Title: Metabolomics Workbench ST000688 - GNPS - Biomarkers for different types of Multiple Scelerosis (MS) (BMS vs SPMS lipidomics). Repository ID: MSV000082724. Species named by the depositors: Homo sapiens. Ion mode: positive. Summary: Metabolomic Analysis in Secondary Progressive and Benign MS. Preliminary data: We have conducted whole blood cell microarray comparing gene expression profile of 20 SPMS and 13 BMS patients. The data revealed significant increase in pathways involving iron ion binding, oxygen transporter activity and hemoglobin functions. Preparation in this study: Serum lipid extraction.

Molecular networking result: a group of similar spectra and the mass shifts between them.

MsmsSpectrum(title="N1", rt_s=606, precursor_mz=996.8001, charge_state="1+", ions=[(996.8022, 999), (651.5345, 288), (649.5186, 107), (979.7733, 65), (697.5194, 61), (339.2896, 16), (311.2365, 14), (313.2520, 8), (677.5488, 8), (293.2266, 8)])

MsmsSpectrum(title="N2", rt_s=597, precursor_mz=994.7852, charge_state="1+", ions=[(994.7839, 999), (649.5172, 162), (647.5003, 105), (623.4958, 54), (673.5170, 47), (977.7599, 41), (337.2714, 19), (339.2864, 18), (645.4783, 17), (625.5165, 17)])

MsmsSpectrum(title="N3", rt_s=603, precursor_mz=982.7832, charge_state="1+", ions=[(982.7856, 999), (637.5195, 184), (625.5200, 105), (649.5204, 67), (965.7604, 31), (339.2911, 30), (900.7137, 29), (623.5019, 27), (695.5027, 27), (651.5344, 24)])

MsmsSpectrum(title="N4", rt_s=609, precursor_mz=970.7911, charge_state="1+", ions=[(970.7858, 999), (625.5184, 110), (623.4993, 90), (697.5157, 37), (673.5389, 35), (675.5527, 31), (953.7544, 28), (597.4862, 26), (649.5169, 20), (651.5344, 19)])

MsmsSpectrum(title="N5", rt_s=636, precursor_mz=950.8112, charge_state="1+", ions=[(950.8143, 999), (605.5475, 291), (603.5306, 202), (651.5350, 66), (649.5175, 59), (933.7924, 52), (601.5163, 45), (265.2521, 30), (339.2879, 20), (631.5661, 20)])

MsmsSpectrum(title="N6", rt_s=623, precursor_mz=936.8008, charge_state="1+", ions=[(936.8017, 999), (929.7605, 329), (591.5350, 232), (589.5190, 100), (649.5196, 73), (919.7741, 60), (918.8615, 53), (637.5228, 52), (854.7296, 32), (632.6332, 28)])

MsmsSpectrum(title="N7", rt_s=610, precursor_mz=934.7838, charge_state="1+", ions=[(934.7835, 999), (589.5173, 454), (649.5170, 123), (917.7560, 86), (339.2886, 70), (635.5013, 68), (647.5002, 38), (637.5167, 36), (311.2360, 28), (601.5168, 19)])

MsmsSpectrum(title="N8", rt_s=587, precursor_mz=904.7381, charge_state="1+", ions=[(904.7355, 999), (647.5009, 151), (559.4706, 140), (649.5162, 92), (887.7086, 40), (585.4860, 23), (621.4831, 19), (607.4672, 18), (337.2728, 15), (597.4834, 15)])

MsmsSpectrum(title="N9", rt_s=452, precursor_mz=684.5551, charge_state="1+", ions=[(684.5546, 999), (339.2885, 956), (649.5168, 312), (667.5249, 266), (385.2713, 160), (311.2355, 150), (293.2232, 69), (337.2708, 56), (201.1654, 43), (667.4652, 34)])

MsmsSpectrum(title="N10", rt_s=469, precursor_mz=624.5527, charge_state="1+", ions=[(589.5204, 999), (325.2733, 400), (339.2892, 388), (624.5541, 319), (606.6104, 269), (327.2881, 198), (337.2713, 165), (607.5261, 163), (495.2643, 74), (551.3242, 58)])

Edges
N5 vs N7: delta m/z 16.0274, +CH4
N1 vs N7: delta m/z 62.0164, +C5H2
N7 vs N10: delta m/z 310.2311, +C22H30O
N7 vs N8: delta m/z 30.0457, +C2H6
N3 vs N7: delta m/z 47.9995, +C4
N6 vs N7: delta m/z 2.0170, +H2
N1 vs N9: delta m/z 312.2450, +C22H32O
N1 vs N4: delta m/z 26.0090, +C2H2
N1 vs N2: delta m/z 2.0150, +H2

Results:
N5: triacylglycerol; TG 58:7; C61H104O6; [M+NH4]+. Only the total of carbons and double bonds is known.
N7: [M+NH4]+ of TG 57:8, C60H100O6 (rule-based lipid annotation).
N1: Lipid: TG 62:12 (C65H102O6, [M+NH4]+). Only the total of carbons and double bonds is known.
N10: Fragments are those of a diacylglycerol. Mass fits DG 35:2, C38H70O5, as [M+NH4]+.
N8: C58H98NO6+; most likely C58H94O6 as [M+NH4]+. No structure assigned. Likely class: Glycerolipids.
N3: [M+NH4]+ of TG 61:12, C64H100O6 (rule-based lipid annotation). Only the total of carbons and double bonds is known.
N6: Assigned ions: 649.5196 C43H69O4+, 591.5350 C38H71O4+, 589.5190 C38H69O4+. Lipid: TG 57:7 (C60H102O6, [M+NH4]+). Sum composition; the individual chains are not resolved.
N9: [M+NH4]+ of DG 18:1_22:6, C43H70O5 (rule-based lipid annotation). Double-bond positions are not determined.
N4: Lipid: TG 60:11 (C63H100O6, [M+NH4]+). Sum composition; the individual chains are not resolved.
N2: triacylglycerol; TG 62:13; C65H100O6; [M+NH4]+. Sum composition; the individual chains are not resolved.
